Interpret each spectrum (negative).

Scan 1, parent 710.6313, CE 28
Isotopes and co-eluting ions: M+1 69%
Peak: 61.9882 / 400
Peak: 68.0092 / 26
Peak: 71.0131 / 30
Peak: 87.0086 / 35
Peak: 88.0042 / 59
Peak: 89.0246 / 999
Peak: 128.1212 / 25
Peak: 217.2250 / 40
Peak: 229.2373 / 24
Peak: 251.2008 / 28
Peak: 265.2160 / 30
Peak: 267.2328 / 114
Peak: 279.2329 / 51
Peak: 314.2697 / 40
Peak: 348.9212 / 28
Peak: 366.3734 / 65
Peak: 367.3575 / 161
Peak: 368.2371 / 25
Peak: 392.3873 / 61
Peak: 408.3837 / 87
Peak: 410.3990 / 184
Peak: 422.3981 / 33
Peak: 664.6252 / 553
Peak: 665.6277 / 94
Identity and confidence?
Ion formula C43H84NO6-; adduct and structure open. Class: Sphingolipids. Confidence 1.00. Elutes at 9.5 min.
Peak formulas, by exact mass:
  88.0042 C2H2NO3-
  89.0246 C3H5O3-
  267.2328 C17H31O2-
  279.2329 C18H31O2-
  366.3734 C24H48NO-
  367.3575 C24H47O2-
  408.3837 C26H50NO2-
  664.6252 C42H82NO4- (loss of CH2O2)

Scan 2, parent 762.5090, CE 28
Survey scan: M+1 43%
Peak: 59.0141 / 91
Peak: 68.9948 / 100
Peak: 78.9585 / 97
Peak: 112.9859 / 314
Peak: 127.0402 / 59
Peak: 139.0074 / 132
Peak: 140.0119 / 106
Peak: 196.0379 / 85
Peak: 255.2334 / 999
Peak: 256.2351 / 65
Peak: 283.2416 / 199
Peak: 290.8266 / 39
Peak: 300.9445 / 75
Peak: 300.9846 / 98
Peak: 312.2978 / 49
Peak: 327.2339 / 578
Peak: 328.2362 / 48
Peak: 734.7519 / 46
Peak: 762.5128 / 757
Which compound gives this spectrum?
Fragments are those of a phosphatidylethanolamine. Mass fits PE 16:0_22:6, C43H74NO8P, as [M-H]-. Elutes at 9.5 min.
Peak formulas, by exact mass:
  59.0141 C2H3O2-
  78.9585 O3P-
  127.0402 C6H7O3-
  140.0119 C2H7NO4P-
  196.0379 C5H11NO5P-
  255.2334 C16H31O2-
  327.2339 C22H31O2-
  762.5128 C43H73NO8P- precursor

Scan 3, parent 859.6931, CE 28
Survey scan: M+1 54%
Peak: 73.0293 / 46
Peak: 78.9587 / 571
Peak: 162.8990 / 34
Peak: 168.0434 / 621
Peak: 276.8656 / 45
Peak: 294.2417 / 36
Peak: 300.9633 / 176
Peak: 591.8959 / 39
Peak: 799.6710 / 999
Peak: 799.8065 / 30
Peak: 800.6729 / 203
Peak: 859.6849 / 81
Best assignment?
SM 42:1;O2, C47H95N2O6P, [M+HCOO]-; sphingomyelin by its class-specific fragments. Elutes at 9.6 min.
Peak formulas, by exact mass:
  73.0293 C3H5O2-
  78.9587 O3P-
  168.0434 C4H11NO4P-
  799.6710 C46H92N2O6P- (loss of C2H4O2)
  859.6849 C48H96N2O8P- precursor

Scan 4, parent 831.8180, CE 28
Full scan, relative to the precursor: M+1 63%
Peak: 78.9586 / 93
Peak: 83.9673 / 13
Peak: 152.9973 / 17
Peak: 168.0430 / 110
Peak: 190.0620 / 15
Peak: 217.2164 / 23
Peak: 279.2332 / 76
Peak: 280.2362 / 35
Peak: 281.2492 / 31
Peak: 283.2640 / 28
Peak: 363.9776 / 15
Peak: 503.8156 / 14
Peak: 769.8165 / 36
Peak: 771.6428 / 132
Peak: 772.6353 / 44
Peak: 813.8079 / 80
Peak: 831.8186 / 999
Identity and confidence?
No annotation. Elutes at 9.6 min.

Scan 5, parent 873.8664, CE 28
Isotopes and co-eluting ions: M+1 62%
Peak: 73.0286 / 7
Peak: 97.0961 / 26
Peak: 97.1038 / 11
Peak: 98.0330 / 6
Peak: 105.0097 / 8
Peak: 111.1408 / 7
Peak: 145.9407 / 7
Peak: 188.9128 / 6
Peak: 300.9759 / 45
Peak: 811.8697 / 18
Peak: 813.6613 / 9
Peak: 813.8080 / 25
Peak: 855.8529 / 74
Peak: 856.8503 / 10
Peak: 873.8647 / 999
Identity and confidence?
No confident match or formula. Elutes at 9.7 min.

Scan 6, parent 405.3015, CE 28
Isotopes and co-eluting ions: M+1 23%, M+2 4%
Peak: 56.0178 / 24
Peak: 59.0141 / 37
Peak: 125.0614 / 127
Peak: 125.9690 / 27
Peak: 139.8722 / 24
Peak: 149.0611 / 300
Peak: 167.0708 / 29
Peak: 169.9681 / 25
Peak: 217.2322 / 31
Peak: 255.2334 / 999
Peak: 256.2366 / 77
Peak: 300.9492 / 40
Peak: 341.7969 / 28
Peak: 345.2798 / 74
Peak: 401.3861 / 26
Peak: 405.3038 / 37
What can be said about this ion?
Ion formula C25H41O4-; adduct and structure open. Confidence 0.99. Elutes at 9.7 min.
Peak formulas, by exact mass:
  125.0614 C7H9O2-
  149.0611 C9H9O2-
  255.2334 C16H31O2-
  345.2798 C23H37O2- (loss of C2H4O2)
  405.3038 C25H41O4- precursor

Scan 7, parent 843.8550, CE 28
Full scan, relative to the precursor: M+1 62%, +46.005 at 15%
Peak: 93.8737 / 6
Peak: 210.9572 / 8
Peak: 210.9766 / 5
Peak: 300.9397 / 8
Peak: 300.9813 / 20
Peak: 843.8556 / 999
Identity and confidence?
Unassigned. Elutes at 9.7 min.

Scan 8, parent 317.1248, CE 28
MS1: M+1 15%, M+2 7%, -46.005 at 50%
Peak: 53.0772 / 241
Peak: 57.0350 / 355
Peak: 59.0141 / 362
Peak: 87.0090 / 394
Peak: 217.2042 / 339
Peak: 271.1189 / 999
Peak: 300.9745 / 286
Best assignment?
Ion formula C14H21O8-; adduct and structure open. Confidence 0.99. Elutes at 9.8 min.
Peak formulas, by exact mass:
  57.0350 C3H5O-
  59.0141 C2H3O2-
  87.0090 C3H3O3-
  271.1189 C13H19O6- (loss of CH2O2)

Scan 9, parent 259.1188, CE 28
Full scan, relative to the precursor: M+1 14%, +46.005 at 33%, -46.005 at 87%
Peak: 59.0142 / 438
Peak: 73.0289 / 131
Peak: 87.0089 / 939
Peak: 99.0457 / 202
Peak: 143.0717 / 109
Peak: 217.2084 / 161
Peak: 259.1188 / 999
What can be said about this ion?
Ion formula C12H19O6-; adduct and structure open. Confidence 1.00. Elutes at 9.8 min.
Peak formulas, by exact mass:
  59.0142 C2H3O2-
  73.0289 C3H5O2-
  87.0089 C3H3O3-
  99.0457 C5H7O2-
  143.0717 C7H11O3-
  259.1188 C12H19O6- precursor

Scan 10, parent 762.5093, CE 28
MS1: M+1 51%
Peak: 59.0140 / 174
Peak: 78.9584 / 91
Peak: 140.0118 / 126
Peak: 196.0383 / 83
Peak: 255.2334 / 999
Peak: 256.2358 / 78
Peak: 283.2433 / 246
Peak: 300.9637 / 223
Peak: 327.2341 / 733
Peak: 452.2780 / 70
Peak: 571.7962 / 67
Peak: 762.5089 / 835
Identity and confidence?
phosphatidylethanolamine; PE 16:0_22:6; C43H74NO8P; [M-H]-. Elutes at 9.8 min.
Peak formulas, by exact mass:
  59.0140 C2H3O2-
  78.9584 O3P-
  140.0118 C2H7NO4P-
  196.0383 C5H11NO5P-
  255.2334 C16H31O2-
  283.2433 C21H31-
  327.2341 C22H31O2-
  452.2780 C21H43NO7P-
  762.5089 C43H73NO8P- precursor

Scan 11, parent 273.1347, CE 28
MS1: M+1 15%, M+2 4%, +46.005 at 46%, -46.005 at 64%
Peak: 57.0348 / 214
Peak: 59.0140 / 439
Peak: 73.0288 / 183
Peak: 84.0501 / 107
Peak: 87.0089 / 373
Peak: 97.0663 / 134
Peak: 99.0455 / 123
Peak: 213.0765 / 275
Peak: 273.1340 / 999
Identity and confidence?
Ion formula C13H21O6-; adduct and structure open. Confidence 1.00. Elutes at 9.8 min.
Peak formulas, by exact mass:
  57.0348 C3H5O-
  59.0140 C2H3O2-
  73.0288 C3H5O2-
  87.0089 C3H3O3-
  97.0663 C6H9O-
  99.0455 C5H7O2-
  213.0765 C10H13O5- (loss of C3H8O)
  273.1340 C13H21O6- precursor

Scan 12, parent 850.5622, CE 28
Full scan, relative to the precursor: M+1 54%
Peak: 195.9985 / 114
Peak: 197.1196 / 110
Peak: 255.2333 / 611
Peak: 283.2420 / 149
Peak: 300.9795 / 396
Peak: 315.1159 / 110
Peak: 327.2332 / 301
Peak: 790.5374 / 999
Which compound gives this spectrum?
phosphatidylcholine; PC 16:0_22:6; C46H80NO8P; [M+HCOO]-. Elutes at 9.8 min.
Peak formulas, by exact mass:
  255.2333 C16H31O2-
  315.1159 C18H20O3P-
  327.2332 C22H31O2-
  790.5374 C45H77NO8P- (loss of C2H4O2)

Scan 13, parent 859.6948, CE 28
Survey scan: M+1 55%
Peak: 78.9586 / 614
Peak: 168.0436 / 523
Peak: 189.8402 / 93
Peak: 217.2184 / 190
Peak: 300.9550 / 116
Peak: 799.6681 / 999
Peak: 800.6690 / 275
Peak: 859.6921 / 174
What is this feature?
sphingomyelin; SM 42:1;O2; C47H95N2O6P; [M+HCOO]-. Elutes at 9.8 min.
Peak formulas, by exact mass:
  78.9586 O3P-
  168.0436 C4H11NO4P-
  217.2184 C13H29O2-
  799.6681 C46H92N2O6P- (loss of C2H4O2)
  859.6921 C48H96N2O8P- precursor

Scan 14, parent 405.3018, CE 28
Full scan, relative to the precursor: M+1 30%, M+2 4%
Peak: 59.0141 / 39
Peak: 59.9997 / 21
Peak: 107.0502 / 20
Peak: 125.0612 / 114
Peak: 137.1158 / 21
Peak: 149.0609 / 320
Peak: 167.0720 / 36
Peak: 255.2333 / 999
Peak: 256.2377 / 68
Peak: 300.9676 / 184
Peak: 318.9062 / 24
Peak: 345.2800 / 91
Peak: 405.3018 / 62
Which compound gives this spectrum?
Ion formula C25H41O4-; adduct and structure open. Confidence 0.99. Elutes at 9.8 min.
Peak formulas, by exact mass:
  125.0612 C7H9O2-
  149.0609 C9H9O2-
  255.2333 C16H31O2-
  345.2800 C23H37O2- (loss of C2H4O2)
  405.3018 C25H41O4- precursor

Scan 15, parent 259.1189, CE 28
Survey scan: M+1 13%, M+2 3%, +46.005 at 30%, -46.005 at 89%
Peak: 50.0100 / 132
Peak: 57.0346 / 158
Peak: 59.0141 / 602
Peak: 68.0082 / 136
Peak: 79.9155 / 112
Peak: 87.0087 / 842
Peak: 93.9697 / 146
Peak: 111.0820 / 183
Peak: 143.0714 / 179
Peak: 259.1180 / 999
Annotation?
Ion formula C12H19O6-; adduct and structure open. Confidence 0.99. Elutes at 9.9 min.
Peak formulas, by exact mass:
  57.0346 C3H5O-
  59.0141 C2H3O2-
  87.0087 C3H3O3-
  111.0820 C7H11O-
  143.0714 C7H11O3-
  259.1180 C12H19O6- precursor

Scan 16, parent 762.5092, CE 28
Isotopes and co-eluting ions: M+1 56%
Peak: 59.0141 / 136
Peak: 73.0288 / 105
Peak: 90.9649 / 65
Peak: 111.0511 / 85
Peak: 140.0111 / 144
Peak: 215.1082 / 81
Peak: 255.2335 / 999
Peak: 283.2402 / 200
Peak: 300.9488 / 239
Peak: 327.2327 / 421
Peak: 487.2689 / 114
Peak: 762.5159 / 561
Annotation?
Lipid: PE 16:0_22:6 (C43H74NO8P, [M-H]-). Chain lengths come from the fragments; sn-positions and double-bond positions are open. Elutes at 9.9 min.
Peak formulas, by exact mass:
  59.0141 C2H3O2-
  73.0288 C3H5O2-
  140.0111 C2H7NO4P-
  215.1082 C14H15O2-
  255.2335 C16H31O2-
  327.2327 C22H31O2-
  762.5159 C43H73NO8P- precursor

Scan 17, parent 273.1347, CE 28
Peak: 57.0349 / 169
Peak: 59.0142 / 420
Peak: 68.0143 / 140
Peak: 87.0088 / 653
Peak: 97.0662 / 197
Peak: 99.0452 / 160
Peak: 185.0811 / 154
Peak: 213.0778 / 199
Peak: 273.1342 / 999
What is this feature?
Ion formula C13H21O6-; adduct and structure open. Confidence 1.00. Elutes at 9.9 min.
Peak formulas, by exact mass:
  57.0349 C3H5O-
  59.0142 C2H3O2-
  87.0088 C3H3O3-
  97.0662 C6H9O-
  99.0452 C5H7O2-
  213.0778 C10H13O5- (loss of C3H8O)
  273.1342 C13H21O6- precursor

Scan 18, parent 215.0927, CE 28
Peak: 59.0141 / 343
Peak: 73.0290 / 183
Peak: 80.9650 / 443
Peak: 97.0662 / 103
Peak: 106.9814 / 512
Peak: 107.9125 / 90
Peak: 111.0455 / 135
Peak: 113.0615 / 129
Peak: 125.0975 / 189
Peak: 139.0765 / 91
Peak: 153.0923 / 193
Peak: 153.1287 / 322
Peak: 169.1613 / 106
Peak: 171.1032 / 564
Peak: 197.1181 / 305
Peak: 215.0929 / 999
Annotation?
Ion formula C10H15O5-; adduct and structure open. Confidence 1.00. Elutes at 9.9 min.
Peak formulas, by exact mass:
  59.0141 C2H3O2-
  73.0290 C3H5O2-
  97.0662 C6H9O-
  111.0455 C6H7O2-
  113.0615 C6H9O2-
  125.0975 C8H13O- (loss of C2H2O4)
  139.0765 C8H11O2- (loss of C2H4O3)
  153.0923 C9H13O2- (loss of CH2O3)
  171.1032 C9H15O3- (loss of CO2)
  215.0929 C10H15O5- precursor

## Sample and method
Source: Mus musculus
Acquired on: Thermo Q Exactive HF hybrid Orbitrap
Sample: medium: standard chow diet; material: liver
Data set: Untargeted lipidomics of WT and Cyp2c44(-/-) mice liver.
